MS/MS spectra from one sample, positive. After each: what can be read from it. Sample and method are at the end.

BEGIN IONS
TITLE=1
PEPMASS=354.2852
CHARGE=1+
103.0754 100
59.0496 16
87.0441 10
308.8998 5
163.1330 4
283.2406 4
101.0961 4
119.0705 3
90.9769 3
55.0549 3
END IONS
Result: Ion C17H40NO6+, likely [M+NH4]+ of C17H36O6; structure open. Retention time: 335 s.
Peak formulas, by exact mass: 59.0496 = C3H7O+; 87.0441 = C4H7O2+; 103.0754 = C5H11O2+; 163.1330 = C8H19O3+
Possible structures for C17H36O6 [M+NH4]+ (probability): CCCCOCCOCCOCOCCOCCOCCCC 0.39; not listed 0.61

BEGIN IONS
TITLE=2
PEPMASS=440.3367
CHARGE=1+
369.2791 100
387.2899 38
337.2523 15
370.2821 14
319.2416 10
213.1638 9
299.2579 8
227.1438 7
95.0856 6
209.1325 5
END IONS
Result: Level 3: C25H42O5 | [M+NH4]+ | Cholic Acid, Methyl Ester or isomer | COC(=O)CCC(C)C1CCC2C3C(O)CC4CC(O)CCC4(C)C3CC(O)C12C. Retention time: 338 s.
Peak formulas, by exact mass: 209.1325 = C16H17+; 213.1638 = C16H21+; 337.2523 = C24H33O+; 369.2791 = C25H37O2+ loss of H9NO3; 387.2899 = C25H39O3+ loss of 2 H2O + NH3

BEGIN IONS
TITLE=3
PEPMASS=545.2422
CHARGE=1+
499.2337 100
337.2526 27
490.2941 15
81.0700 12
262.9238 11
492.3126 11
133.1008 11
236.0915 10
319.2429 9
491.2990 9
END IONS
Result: C32H34FN2O5+ fits the precursor and fragments; [M+H]+ of C32H33FN2O5. Structure not assigned. Retention time: 340 s.
Peak formulas, by exact mass: 81.0700 = C6H9+; 133.1008 = C10H13+; 236.0915 = C12H14NO4+; 499.2337 = C31H33NO5+•

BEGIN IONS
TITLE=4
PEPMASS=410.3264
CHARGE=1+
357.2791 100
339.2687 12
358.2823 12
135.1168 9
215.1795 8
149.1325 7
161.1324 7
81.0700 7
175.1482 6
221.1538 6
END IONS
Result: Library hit: Deoxycholic acid; C24H40O4; [M+NH4]+; CC(CCC(=O)O)C1CCC2C3CCC4CC(O)CCC4(C)C3CC(O)C12C. Could also be ChenoDeoxyCholic acid (CC(CCC(=O)O)C1CCC2C3C(O)CC4CC(O)CCC4(C)C3CCC12C). Retention time: 342 s.
Peak formulas, by exact mass: 81.0700 = C6H9+; 135.1168 = C10H15+; 149.1325 = C11H17+; 161.1324 = C12H17+; 175.1482 = C13H19+; 215.1795 = C16H23+; 221.1538 = C14H21O2+; 339.2687 = C24H35O+ loss of H9NO3; 357.2791 = C24H37O2+ loss of 2 H2O + NH3

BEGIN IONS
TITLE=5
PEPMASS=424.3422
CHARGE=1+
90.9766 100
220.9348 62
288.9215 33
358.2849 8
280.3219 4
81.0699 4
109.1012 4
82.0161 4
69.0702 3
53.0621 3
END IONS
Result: Unknown. Retention time: 343 s.

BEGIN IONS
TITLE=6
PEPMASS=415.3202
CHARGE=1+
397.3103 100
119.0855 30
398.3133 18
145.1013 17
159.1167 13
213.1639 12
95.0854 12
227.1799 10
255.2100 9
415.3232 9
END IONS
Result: Ion formula C27H43O3+; adduct and structure open. Class: Steroids and steroid derivatives. Retention time: 344 s.
Peak formulas, by exact mass: 95.0854 = C7H11+; 119.0855 = C9H11+; 145.1013 = C11H13+; 159.1167 = C12H15+; 213.1639 = C16H21+; 227.1799 = C17H23+; 255.2100 = C19H27+; 397.3103 = C27H41O2+ loss of H2O; 415.3232 = C27H43O3+ precursor

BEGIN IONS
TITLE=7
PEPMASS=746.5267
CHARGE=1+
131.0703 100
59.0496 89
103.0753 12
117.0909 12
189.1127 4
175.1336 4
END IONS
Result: Ion C36H76NO14+, likely [M+NH4]+ of C36H72O14; structure open. Class: Organooxygen compounds. Retention time: 345 s.
Peak formulas, by exact mass: 59.0496 = C3H7O+; 103.0753 = C5H11O2+; 117.0909 = C6H13O2+; 131.0703 = C6H11O3+
Possible structures for C36H72O14 [M+NH4]+ (probability): CC(O)COC(C)COC(C)COC(C)COC(C)COC(C)COC(C)COC(C)COC(C)COC(C)COC(C)COCCC(=O)O 0.16; not listed 0.84

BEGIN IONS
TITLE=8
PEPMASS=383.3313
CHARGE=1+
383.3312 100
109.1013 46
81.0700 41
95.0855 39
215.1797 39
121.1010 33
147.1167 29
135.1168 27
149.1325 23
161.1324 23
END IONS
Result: Ion formula C27H43O+; adduct and structure open. Class: Steroids and steroid derivatives. Retention time: 345 s.
Peak formulas, by exact mass: 81.0700 = C6H9+; 95.0855 = C7H11+; 109.1013 = C8H13+; 121.1010 = C9H13+; 135.1168 = C10H15+; 147.1167 = C11H15+; 149.1325 = C11H17+; 161.1324 = C12H17+; 215.1797 = C16H23+; 383.3312 = C27H43O+ precursor

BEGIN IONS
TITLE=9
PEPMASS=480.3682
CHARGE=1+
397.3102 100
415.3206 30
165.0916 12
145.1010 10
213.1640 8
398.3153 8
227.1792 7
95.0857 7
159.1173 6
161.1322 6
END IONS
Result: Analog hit: trihydroxycholestanoic acid | CC(CCCC(C)C1CCC2C3C(O)CC4CC(O)CCC4(C)C3CC(O)C12C)C(=O)O | [M+NH4]+ | delta +12.0000 | +C. 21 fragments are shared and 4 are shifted. Ion C28H50NO5+, neutral C28H46O5. The formula is firmer than the structure. Retention time: 345 s.
Peak formulas, by exact mass: 95.0857 = C7H11+; 145.1010 = C11H13+; 159.1173 = C12H15+; 161.1322 = C12H17+; 213.1640 = C16H21+; 227.1792 = C17H23+; 397.3102 = C27H41O2+ loss of CH9NO3; 415.3206 = C27H43O3+ loss of CH7NO2

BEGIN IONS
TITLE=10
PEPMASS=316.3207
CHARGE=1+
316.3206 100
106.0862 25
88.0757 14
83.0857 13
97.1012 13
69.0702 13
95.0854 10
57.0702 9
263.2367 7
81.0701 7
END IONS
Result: Ion formula C19H42NO2+; adduct and structure open. Retention time: 347 s.
Peak formulas, by exact mass: 57.0702 = C4H9+; 69.0702 = C5H9+; 81.0701 = C6H9+; 83.0857 = C6H11+; 95.0854 = C7H11+; 97.1012 = C7H13+; 316.3206 = C19H42NO2+ precursor

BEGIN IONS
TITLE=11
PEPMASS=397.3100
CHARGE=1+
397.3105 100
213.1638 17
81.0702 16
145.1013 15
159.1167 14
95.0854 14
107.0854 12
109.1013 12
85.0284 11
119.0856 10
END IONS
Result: Ion formula C27H41O2+; adduct and structure open. Class: Steroids and steroid derivatives. Retention time: 348 s.
Peak formulas, by exact mass: 81.0702 = C6H9+; 85.0284 = C4H5O2+; 95.0854 = C7H11+; 107.0854 = C8H11+; 109.1013 = C8H13+; 119.0856 = C9H11+; 145.1013 = C11H13+; 159.1167 = C12H15+; 213.1638 = C16H21+; 397.3105 = C27H41O2+ precursor

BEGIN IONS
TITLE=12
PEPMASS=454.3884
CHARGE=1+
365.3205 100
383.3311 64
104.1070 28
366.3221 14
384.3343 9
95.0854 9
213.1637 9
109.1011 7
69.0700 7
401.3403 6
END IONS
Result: Ion formula C27H52NO4+; adduct and structure open. Class: Steroids and steroid derivatives. Retention time: 349 s.
Peak formulas, by exact mass: 69.0700 = C5H9+; 95.0854 = C7H11+; 109.1011 = C8H13+; 213.1637 = C16H21+; 365.3205 = C27H41+ loss of H11NO4; 383.3311 = C27H43O+ loss of H9NO3; 401.3403 = C27H45O2+ loss of 2 H2O + NH3

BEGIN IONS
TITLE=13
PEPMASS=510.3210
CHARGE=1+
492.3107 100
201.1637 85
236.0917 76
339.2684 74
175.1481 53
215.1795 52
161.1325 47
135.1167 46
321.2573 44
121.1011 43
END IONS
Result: Best ion formula, uncertain: C31H44NO5+. Retention time: 349 s.
Peak formulas, by exact mass: 121.1011 = C9H13+; 135.1167 = C10H15+; 161.1325 = C12H17+; 175.1481 = C13H19+; 201.1637 = C15H21+; 215.1795 = C16H23+; 236.0917 = C12H14NO4+; 321.2573 = C24H33+; 339.2684 = C24H35O+; 492.3107 = C31H42NO4+ loss of H2O

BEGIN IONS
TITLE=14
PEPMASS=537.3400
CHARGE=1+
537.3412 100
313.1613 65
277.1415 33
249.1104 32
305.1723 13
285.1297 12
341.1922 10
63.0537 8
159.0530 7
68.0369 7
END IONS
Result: No annotation. Retention time: 350 s.

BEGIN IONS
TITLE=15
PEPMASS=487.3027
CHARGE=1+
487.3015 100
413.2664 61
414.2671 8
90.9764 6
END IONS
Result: Ion C27H44NaO6+, likely [M+Na]+ of C27H44O6; structure open. Class: Steroids and steroid derivatives. Retention time: 353 s.
Peak formulas, by exact mass: 413.2664 = C24H38NaO4+ loss of C3H6O2; 487.3015 = C27H44NaO6+ precursor

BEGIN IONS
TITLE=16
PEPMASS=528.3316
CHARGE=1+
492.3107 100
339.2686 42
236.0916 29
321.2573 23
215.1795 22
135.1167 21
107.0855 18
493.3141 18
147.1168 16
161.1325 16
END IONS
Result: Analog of Tyr-DCA (CC(CCC(=O)NC(Cc1ccc(O)cc1)C(=O)O)C1CCC2C3CCC4CC(O)CCC4(C)C3CC(O)C12C); mass difference -28.0313, -C2H4. (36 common, 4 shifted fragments) So [M+H]+ of C31H45NO6. The link is tentative. Retention time: 356 s.
Peak formulas, by exact mass: 107.0855 = C8H11+; 135.1167 = C10H15+; 147.1168 = C11H15+; 161.1325 = C12H17+; 215.1795 = C16H23+; 236.0916 = C12H14NO4+; 321.2573 = C24H33+; 339.2686 = C24H35O+; 492.3107 = C31H42NO4+ loss of 2 H2O

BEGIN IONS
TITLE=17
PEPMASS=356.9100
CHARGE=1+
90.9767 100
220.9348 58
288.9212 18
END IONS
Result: No annotation. Retention time: 358 s.

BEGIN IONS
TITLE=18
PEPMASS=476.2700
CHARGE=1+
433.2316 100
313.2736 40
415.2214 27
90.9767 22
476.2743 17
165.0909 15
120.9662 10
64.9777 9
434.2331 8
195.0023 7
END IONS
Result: Unknown. Retention time: 370 s.

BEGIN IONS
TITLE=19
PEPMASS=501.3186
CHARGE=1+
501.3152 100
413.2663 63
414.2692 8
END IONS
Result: No annotation. Retention time: 371 s.

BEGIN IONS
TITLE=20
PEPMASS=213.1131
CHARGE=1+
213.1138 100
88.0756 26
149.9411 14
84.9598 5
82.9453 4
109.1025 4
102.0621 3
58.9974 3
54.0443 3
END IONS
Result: Unknown. Retention time: 373 s.

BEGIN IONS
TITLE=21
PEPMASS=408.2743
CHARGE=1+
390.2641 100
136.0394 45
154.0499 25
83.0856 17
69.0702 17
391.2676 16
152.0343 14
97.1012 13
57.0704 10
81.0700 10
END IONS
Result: Ion formula C23H38NO5+; adduct and structure open. Class: Benzene and substituted derivatives. Retention time: 374 s.
Peak formulas, by exact mass: 57.0704 = C4H9+; 69.0702 = C5H9+; 81.0700 = C6H9+; 83.0856 = C6H11+; 97.1012 = C7H13+; 136.0394 = C7H6NO2+; 152.0343 = C7H6NO3+; 154.0499 = C7H8NO3+; 390.2641 = C23H36NO4+ loss of H2O

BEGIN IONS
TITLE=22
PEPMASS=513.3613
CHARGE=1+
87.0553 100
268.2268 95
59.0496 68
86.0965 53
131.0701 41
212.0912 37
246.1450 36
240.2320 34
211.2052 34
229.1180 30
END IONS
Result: Ion C26H49N4O6+, likely [M+H]+ of C26H48N4O6; structure open. Retention time: 374 s.
Peak formulas, by exact mass: 59.0496 = C3H7O+; 86.0965 = C5H12N+; 87.0553 = C3H7N2O+; 131.0701 = C6H11O3+; 211.2052 = C14H27O+; 212.0912 = C10H14NO4+; 229.1180 = C10H17N2O4+; 240.2320 = C15H30NO+; 246.1450 = C10H20N3O4+; 268.2268 = C16H30NO2+

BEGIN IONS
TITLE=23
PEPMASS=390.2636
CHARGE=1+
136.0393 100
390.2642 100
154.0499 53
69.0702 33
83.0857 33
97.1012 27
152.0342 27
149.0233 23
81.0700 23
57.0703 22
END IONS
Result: Ion formula C23H36NO4+; adduct and structure open. Possibly an in-source product of scan 21. Retention time: 374 s.
Peak formulas, by exact mass: 57.0703 = C4H9+; 69.0702 = C5H9+; 81.0700 = C6H9+; 83.0857 = C6H11+; 97.1012 = C7H13+; 136.0393 = C7H6NO2+; 149.0233 = C8H5O3+; 152.0342 = C7H6NO3+; 154.0499 = C7H8NO3+; 390.2642 = C23H36NO4+ precursor

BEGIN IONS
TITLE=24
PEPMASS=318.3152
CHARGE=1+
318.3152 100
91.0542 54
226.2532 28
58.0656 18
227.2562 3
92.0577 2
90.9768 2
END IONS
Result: Ion formula C22H40N+; adduct and structure open. Class: Benzene and substituted derivatives. Retention time: 380 s.
Peak formulas, by exact mass: 58.0656 = C3H8N+; 91.0542 = C7H7+; 226.2532 = C15H32N+ loss of C7H8; 318.3152 = C22H40N+ precursor

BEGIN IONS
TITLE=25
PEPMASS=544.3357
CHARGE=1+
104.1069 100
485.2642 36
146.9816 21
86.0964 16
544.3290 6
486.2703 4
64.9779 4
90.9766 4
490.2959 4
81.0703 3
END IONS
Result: [M+Na]+ of LPC 18:1, C26H52NO7P; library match, given at the level the spectrum supports. Retention time: 383 s.
Peak formulas, by exact mass: 81.0703 = C6H9+; 86.0964 = C5H12N+; 104.1069 = C5H14NO+; 146.9816 = C2H5NaO4P+; 485.2642 = C23H43NaO7P+ loss of C3H9N

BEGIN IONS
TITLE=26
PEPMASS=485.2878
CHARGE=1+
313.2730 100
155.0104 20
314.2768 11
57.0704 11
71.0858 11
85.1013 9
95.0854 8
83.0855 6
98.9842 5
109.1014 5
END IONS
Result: C22H45O9P, [M+H]+: LPG 16:0 or an isomer (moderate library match). Compound class: lysophosphatidylglycerol. Retention time: 383 s.
Peak formulas, by exact mass: 109.1014 = C8H13+; 155.0104 = C3H8O5P+; 313.2730 = C19H37O3+

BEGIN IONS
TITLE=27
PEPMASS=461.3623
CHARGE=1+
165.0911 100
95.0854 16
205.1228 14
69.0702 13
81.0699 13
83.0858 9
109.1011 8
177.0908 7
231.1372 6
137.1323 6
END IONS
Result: Ion formula C29H49O4+; adduct and structure open. Class: Prenol lipids. Retention time: 383 s.
Peak formulas, by exact mass: 69.0702 = C5H9+; 81.0699 = C6H9+; 83.0858 = C6H11+; 95.0854 = C7H11+; 109.1011 = C8H13+; 137.1323 = C10H17+; 165.0911 = C10H13O2+; 177.0908 = C11H13O2+; 205.1228 = C13H17O2+; 231.1372 = C15H19O2+

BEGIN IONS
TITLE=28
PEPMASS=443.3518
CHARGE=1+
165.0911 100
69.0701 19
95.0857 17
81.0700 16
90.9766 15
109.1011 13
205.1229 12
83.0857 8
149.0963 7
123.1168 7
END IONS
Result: Ion formula C29H47O3+; adduct and structure open. Class: Prenol lipids. Retention time: 384 s.
Peak formulas, by exact mass: 69.0701 = C5H9+; 81.0700 = C6H9+; 83.0857 = C6H11+; 95.0857 = C7H11+; 109.1011 = C8H13+; 123.1168 = C9H15+; 149.0963 = C10H13O+; 165.0911 = C10H13O2+; 205.1229 = C13H17O2+

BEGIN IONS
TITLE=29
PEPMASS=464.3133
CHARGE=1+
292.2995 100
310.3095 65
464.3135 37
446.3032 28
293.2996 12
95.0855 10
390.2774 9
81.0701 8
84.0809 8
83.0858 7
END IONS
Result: Ion C23H47NO6P+, likely [M+H]+ of C23H46NO6P; structure open. Retention time: 389 s.
Peak formulas, by exact mass: 81.0701 = C6H9+; 83.0858 = C6H11+; 84.0809 = C5H10N+; 95.0855 = C7H11+; 292.2995 = C20H38N+; 310.3095 = C20H40NO+; 390.2774 = C20H41NO4P+ loss of C3H6O2; 446.3032 = C23H45NO5P+ loss of H2O; 464.3135 = C23H47NO6P+ precursor
Possible structures for C23H46NO6P [M+H]+ (probability): CCCCCC=CCC=CCCCCCCCCNCCOP(=O)(O)OCC(O)CO (in silico) 0.13; not listed 0.87

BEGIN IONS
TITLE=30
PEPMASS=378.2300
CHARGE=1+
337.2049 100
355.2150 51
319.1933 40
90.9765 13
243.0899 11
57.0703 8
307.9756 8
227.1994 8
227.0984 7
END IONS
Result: Unknown. Retention time: 389 s.

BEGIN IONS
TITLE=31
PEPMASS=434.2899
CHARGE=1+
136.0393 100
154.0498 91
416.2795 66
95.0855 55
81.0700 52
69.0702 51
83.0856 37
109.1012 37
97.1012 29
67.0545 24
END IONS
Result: Ion formula C25H40NO5+; adduct and structure open. Class: Benzene and substituted derivatives. Retention time: 392 s.
Peak formulas, by exact mass: 67.0545 = C5H7+; 69.0702 = C5H9+; 81.0700 = C6H9+; 83.0856 = C6H11+; 95.0855 = C7H11+; 97.1012 = C7H13+; 109.1012 = C8H13+; 136.0393 = C7H6NO2+; 154.0498 = C7H8NO3+; 416.2795 = C25H38NO4+ loss of H2O

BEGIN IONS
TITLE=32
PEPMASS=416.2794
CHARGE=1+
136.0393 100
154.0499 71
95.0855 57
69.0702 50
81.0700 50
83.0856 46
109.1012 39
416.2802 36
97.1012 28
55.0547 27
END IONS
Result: Ion formula C25H38NO4+; adduct and structure open. Class: Benzene and substituted derivatives. Co-elutes with scan 31, which gives this ion as a fragment: possibly formed in the source. Retention time: 392 s.
Peak formulas, by exact mass: 55.0547 = C4H7+; 69.0702 = C5H9+; 81.0700 = C6H9+; 83.0856 = C6H11+; 95.0855 = C7H11+; 97.1012 = C7H13+; 109.1012 = C8H13+; 136.0393 = C7H6NO2+; 154.0499 = C7H8NO3+; 416.2802 = C25H38NO4+ precursor

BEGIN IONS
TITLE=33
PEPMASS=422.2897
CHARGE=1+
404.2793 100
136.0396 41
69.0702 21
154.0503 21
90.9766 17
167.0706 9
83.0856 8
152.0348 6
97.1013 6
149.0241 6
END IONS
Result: Ion C24H40NO5+, likely [M+H]+ of C24H39NO5; structure open. Retention time: 394 s.
Peak formulas, by exact mass: 69.0702 = C5H9+; 83.0856 = C6H11+; 97.1013 = C7H13+; 136.0396 = C7H6NO2+; 149.0241 = C8H5O3+; 152.0348 = C7H6NO3+; 154.0503 = C7H8NO3+; 167.0706 = C9H11O3+; 404.2793 = C24H38NO4+ loss of H2O

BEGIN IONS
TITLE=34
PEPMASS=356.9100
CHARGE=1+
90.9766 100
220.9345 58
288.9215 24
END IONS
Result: Unassigned. Retention time: 395 s.

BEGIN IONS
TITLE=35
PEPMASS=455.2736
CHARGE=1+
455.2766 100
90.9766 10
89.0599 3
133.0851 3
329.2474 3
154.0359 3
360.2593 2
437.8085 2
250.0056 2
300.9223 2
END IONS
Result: Unknown. Retention time: 396 s.

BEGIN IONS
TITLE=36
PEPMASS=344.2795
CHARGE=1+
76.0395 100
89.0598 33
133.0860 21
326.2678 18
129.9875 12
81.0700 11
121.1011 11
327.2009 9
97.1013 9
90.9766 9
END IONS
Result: Ion formula C19H38NO4+; adduct and structure open. Class: Carboxylic acids and derivatives. Retention time: 402 s.
Peak formulas, by exact mass: 76.0395 = C2H6NO2+; 81.0700 = C6H9+; 97.1013 = C7H13+; 121.1011 = C9H13+; 326.2678 = C19H36NO3+ loss of H2O

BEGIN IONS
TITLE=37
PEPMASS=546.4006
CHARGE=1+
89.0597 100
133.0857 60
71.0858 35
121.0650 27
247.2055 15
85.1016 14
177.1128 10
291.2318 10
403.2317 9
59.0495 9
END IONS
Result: Ion C29H56NO8+, likely [M+NH4]+ of C29H52O8; structure open. Class: Phenol ethers. Retention time: 404 s.
Peak formulas, by exact mass: 59.0495 = C3H7O+; 71.0858 = C5H11+; 85.1016 = C6H13+; 121.0650 = C8H9O+; 247.2055 = C17H27O+; 291.2318 = C19H31O2+; 403.2317 = C20H35O8+
Possible structures for C29H52O8 [M+NH4]+ (probability): CCCCCCCCCc1ccc(OCCOCCOCCOCCOCCOCCOCCO)cc1 0.49; CCCCCCC(C)(C)c1ccc(OCCOCCOCCOCCOCCOCCOCCO)cc1 0.06; CCC(C)CCC(CC)c1ccc(OCCOCCOCCOCCOCCOCCOCCO)cc1 0.05; CC(C)CCCCCCc1ccc(OCCOCCOCCOCCOCCOCCOCCO)cc1 0.03; not listed 0.37

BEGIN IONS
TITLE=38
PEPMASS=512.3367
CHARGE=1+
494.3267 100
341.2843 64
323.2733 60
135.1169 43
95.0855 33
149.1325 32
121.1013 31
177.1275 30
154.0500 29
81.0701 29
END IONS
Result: Ion formula C31H46NO5+; adduct and structure open. Class: Steroids and steroid derivatives. Retention time: 406 s.
Peak formulas, by exact mass: 81.0701 = C6H9+; 95.0855 = C7H11+; 121.1013 = C9H13+; 135.1169 = C10H15+; 149.1325 = C11H17+; 154.0500 = C7H8NO3+; 177.1275 = C12H17O+; 323.2733 = C24H35+; 341.2843 = C24H37O+; 494.3267 = C31H44NO4+ loss of H2O

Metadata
Organism or sample type: Homo sapiens
Mass spectrometer: Q Exactive
Preparation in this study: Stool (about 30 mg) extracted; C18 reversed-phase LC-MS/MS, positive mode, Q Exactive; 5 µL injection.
This injection: method: C18 reversed-phase, positive mode, Q Exactive; material: feces; clinical group: inflammatory bowel disease
Dataset: SEED - Hyperbaric
